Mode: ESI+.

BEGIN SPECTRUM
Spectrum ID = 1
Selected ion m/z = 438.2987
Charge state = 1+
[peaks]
1. 155.0094 (6) <C3H8O5P+>
2. 266.2842 (100) <C18H36N+>
3. 267.2878 (22)
4. 284.2920 (15)
5. 285.2974 (6)
6. 364.2601 (5) <C18H39NO4P+ loss of C3H6O2>
7. 438.2974 (7) <C21H45NO6P+ precursor>
END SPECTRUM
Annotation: C21H45NO6P+; most likely C21H44NO6P as [M+H]+. No structure assigned. Likely class: Glycerophospholipids. RT 7.1 min.

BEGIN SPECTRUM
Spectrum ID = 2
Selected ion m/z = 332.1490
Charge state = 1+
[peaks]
1. 105.0332 (47) <C7H5O+>
2. 106.0349 (4)
3. 149.0592 (100) <C9H9O2+>
4. 150.0631 (10)
5. 160.9901 (6)
6. 179.0023 (14)
7. 197.0110 (19)
8. 215.0220 (23)
9. 267.0556 (3)
10. 285.0649 (2)
END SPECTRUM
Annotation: Ion formula C18H22NO5+; adduct and structure open. Likely class: Benzene and substituted derivatives. RT 6.5 min.

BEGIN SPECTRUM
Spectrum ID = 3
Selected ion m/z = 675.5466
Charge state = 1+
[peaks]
1. 124.9978 (3)
2. 184.0728 (100) <C5H15NO4P+>
3. 185.0764 (5)
4. 270.2798 (3)
5. 421.2195 (4)
6. 489.3578 (3)
7. 494.5015 (7)
8. 495.4970 (3)
9. 505.3537 (5)
10. 512.5085 (3)
11. 536.5057 (16) <C34H66NO3+>
12. 537.5139 (4)
13. 538.5240 (11)
14. 673.4874 (8)
END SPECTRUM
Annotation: sphingomyelin; SM 32:1;O2; C37H75N2O6P; [M+H]+. RT 9.9 min.

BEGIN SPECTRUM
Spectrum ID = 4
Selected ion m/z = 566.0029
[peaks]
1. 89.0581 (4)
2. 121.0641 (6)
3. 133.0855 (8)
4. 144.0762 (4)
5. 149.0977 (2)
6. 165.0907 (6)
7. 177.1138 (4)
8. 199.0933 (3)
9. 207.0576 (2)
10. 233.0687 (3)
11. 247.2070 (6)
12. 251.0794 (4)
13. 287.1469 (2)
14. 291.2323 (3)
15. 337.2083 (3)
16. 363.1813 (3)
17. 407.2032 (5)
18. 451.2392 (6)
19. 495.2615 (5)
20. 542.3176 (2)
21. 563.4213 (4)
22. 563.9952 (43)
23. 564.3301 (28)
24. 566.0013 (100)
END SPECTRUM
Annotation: No confident match or formula. RT 7.4 min.

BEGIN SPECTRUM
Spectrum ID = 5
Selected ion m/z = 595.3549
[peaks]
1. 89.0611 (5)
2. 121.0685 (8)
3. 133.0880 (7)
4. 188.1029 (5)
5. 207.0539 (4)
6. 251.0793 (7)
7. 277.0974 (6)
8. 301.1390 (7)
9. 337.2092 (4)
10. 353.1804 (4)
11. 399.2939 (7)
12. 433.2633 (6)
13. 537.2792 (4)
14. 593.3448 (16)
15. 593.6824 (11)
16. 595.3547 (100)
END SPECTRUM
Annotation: No annotation. RT 7.4 min.

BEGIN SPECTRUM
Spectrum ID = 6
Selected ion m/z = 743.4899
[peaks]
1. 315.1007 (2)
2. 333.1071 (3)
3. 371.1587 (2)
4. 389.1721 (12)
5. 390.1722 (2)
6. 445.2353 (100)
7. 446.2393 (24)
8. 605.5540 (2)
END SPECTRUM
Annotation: Unassigned. RT 8.0 min.

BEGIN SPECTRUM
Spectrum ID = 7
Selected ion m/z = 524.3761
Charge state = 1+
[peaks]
1. 86.0969 (3) <C5H12N+>
2. 104.1075 (18) <C5H14NO+>
3. 125.0003 (6) <C2H6O4P+>
4. 155.0103 (2)
5. 184.0743 (100) <C5H15NO4P+>
6. 185.0784 (9)
7. 258.1138 (3)
8. 341.3075 (17)
9. 342.3079 (3)
10. 354.3051 (2)
11. 506.3619 (4) <C26H53NO6P+ loss of H2O>
12. 507.3677 (2)
13. 521.3098 (4)
14. 524.3738 (26) <C26H55NO7P+ precursor>
END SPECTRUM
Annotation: C26H54NO7P, seen as [M+H]+: LPC 18:0. RT 7.6 min.

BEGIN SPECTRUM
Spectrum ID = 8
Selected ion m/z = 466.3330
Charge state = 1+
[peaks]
1. 85.1017 (2)
2. 89.0605 (3)
3. 95.0871 (2)
4. 133.0883 (3)
5. 155.0104 (8) <C3H8O5P+>
6. 177.1094 (3)
7. 294.3176 (100) <C20H40N+>
8. 295.3211 (27)
9. 296.3294 (3)
10. 312.3278 (21) <C20H42NO+>
11. 313.3303 (4)
12. 392.2943 (4) <C20H43NO4P+ loss of C3H6O2>
13. 393.3096 (2)
14. 448.3210 (6) <C23H47NO5P+ loss of H2O>
15. 463.3008 (2)
16. 466.3345 (10) <C23H49NO6P+ precursor>
END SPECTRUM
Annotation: C23H49NO6P+; most likely C23H48NO6P as [M+H]+. No structure assigned. Likely class: Glycerophospholipids. RT 7.8 min.
Ranked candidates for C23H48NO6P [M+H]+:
- 9% CCCCCCCCC=CCCCCCCCCNCCOP(=O)(O)OCC(O)CO (in silico)
- 91% not listed

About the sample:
Species: Homo sapiens
Mass spectrometer: maXis
Study design: Untargeted LC-MS/MS metabolomics of human fecal samples extracted with methanol.
Preparation in this study: Standard methanol extraction of feces; C18 reversed-phase UHPLC; Bruker maXis Impact Q-TOF, positive mode LC-MS/MS.
Material: feces
Extract: methanol
Method: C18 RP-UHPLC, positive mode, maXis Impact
Study: DDW fecal samples
MassIVE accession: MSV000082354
